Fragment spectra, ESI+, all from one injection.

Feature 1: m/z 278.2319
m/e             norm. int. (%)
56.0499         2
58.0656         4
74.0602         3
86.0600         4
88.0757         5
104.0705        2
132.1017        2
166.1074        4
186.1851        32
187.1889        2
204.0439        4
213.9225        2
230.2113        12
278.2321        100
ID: Likely formula C14H31NO4 ([M+H]+, ion C14H32NO4+). Likely class: Organonitrogen compounds. Retention 3.8 min.
Fragment ions: 56.0499: C3H6N+; 58.0656: C3H8N+; 74.0602: C3H8NO+; 86.0600: C4H8NO+; 88.0757: C4H10NO+; 104.0705: C4H10NO2+; 132.1017: C6H14NO2+; 166.1074: C6H16NO4+; 186.1851: C11H24NO+ (C3H8O3 lost); 230.2113: C13H28NO2+ (CH4O2 lost); 278.2321: C14H32NO4+ precursor
Candidates for C14H31NO4 [M+H]+, with the chance of each: CCCCCCCC[N+]([O-])(CCO)CCOCCO (in silico), p=18%; 3-[2,3-dihydroxypropyl(octyl)amino]propane-1,2-diol, CCCCCCCCN(CC(O)CO)CC(O)CO, p=4%; not listed, p=78%

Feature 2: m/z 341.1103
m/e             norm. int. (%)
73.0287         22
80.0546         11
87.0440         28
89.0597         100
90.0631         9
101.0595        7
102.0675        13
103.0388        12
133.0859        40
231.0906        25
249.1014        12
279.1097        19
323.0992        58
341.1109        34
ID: Likely formula C16H18N2O5 ([M+Na]+, ion C16H18N2NaO5+). Another ion of the same compound would help confirm this. Retention 3.2 min.
Fragment ions: 73.0287: C3H5O2+; 87.0440: C4H7O2+; 89.0597: C4H9O2+; 101.0595: C5H9O2+; 103.0388: C4H7O3+; 249.1014: C16H13N2O+ (H5NaO4 lost); 279.1097: C15H16N2NaO2+ (CH2O3 lost); 323.0992: C16H16N2NaO4+ (H2O lost); 341.1109: C16H18N2NaO5+ precursor

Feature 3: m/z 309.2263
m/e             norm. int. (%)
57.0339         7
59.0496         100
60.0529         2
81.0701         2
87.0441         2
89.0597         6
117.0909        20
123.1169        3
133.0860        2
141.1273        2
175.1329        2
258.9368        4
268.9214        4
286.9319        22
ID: Likely formula C15H32O6 ([M+H]+, ion C15H33O6+). Likely class: Organooxygen compounds. Retention 3.4 min.
Fragment ions: 57.0339: C3H5O+; 59.0496: C3H7O+; 89.0597: C4H9O2+; 117.0909: C6H13O2+
Candidates for C15H32O6 [M+H]+, with the chance of each: PPG (5), CC(O)COC(C)COC(C)COC(C)COC(C)CO, p=28%; CC(O)COCC(C)OC(C)COCC(C)OC(C)CO, p=8%; CC(O)COC(C)COCC(C)OCC(C)OCC(C)O, p=4%; OCCCOCCCOCCCOCCCOCCCO, p=3%; not listed, p=57%

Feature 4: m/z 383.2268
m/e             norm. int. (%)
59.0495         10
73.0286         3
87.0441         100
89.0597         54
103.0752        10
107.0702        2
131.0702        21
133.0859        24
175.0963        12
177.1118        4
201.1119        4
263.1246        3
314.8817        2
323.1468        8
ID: Likely formula C17H34O9 ([M+H]+, ion C17H35O9+). Retention 3.4 min.
Fragment ions: 59.0495: C3H7O+; 87.0441: C4H7O2+; 89.0597: C4H9O2+; 103.0752: C5H11O2+; 131.0702: C6H11O3+; 175.0963: C8H15O4+; 201.1119: C10H17O4+
Candidates for C17H34O9 [M+H]+, with the chance of each: COCCOCCOCCOCCOCCOCCOCCC(=O)OC, p=13%; 2-methoxy-1,4,7,10,13,16,19,22-octaoxacyclotetracosane, COC1COCCOCCOCCOCCOCCOCCOCCO1, p=6%; not listed, p=81%

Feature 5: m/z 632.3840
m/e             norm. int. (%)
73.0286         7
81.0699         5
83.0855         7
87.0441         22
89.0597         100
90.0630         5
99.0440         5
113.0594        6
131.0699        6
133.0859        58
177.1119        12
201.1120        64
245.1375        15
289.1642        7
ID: Likely formula C28H54O14 ([M+NH4]+, ion C28H58NO14+). Retention 3.9 min.
Fragment ions: 73.0286: C3H5O2+; 81.0699: C6H9+; 83.0855: C6H11+; 87.0441: C4H7O2+; 89.0597: C4H9O2+; 99.0440: C5H7O2+; 113.0594: C6H9O2+; 131.0699: C6H11O3+; 177.1119: C8H17O4+; 201.1120: C10H17O4+; 245.1375: C12H21O5+; 289.1642: C14H25O6+
Candidates for C28H54O14 [M+NH4]+, with the chance of each: O=C(CCCCCCC(=O)OCCOCCOCCOCCOCCO)OCCOCCOCCOCCOCCO (in silico), p=13%; O=C(O)CCCCCCC(=O)OCCOCCOCCOCCOCCOCCOCCOCCOCCOCCO (in silico), p=6%; not listed, p=81%

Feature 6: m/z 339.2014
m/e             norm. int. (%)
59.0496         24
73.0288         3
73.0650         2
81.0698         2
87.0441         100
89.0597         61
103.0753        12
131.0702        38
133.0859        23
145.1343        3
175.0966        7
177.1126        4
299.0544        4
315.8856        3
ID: Likely formula C15H30O8 ([M+H]+, ion C15H31O8+). Retention 3.4 min.
Fragment ions: 59.0496: C3H7O+; 87.0441: C4H7O2+; 89.0597: C4H9O2+; 103.0753: C5H11O2+; 131.0702: C6H11O3+; 175.0966: C8H15O4+
Candidates for C15H30O8 [M+H]+, with the chance of each: COCCOCCOCCOCCOCCOCCC(=O)OC, p=32%; not listed, p=68%

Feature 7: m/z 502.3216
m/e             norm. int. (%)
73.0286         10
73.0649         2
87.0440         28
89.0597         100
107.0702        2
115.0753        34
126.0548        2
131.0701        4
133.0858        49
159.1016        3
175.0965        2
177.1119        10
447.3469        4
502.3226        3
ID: Likely formula C22H44O11 ([M+NH4]+, ion C22H48NO11+). Likely class: Organooxygen compounds. Retention 3.2 min.
Fragment ions: 73.0286: C3H5O2+; 87.0440: C4H7O2+; 89.0597: C4H9O2+; 115.0753: C6H11O2+; 177.1119: C8H17O4+; 502.3226: C22H48NO11+ precursor

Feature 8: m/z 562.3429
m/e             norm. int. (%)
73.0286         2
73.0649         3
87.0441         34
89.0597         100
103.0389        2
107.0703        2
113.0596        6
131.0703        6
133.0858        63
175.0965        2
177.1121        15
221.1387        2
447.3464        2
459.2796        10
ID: Likely formula C24H48O13 ([M+NH4]+, ion C24H52NO13+). Retention 3.1 min.
Fragment ions: 87.0441: C4H7O2+; 89.0597: C4H9O2+; 113.0596: C6H9O2+; 131.0703: C6H11O3+; 177.1121: C8H17O4+; 459.2796: C20H43O11+
Candidates for C24H48O13 [M+NH4]+, with the chance of each: COC(=O)CCOCCOCCOCCOCCOCCOCCOCCOCCOCCOCCO, p=40%; O=C(O)CCCOCCOCCOCCOCCOCCOCCOCCOCCOCCOCCO (in silico), p=4%; not listed, p=56%

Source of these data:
Organism: Homo sapiens
Mass spectrometer: Q Exactive
Study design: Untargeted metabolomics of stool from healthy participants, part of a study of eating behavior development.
Material: stool
Extract: ethanol-water (9:1)
Method: C18 RP-UHPLC, Q Exactive, positive mode
Clinical group: healthy
Study: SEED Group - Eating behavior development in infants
Tags: Metabolomics
MassIVE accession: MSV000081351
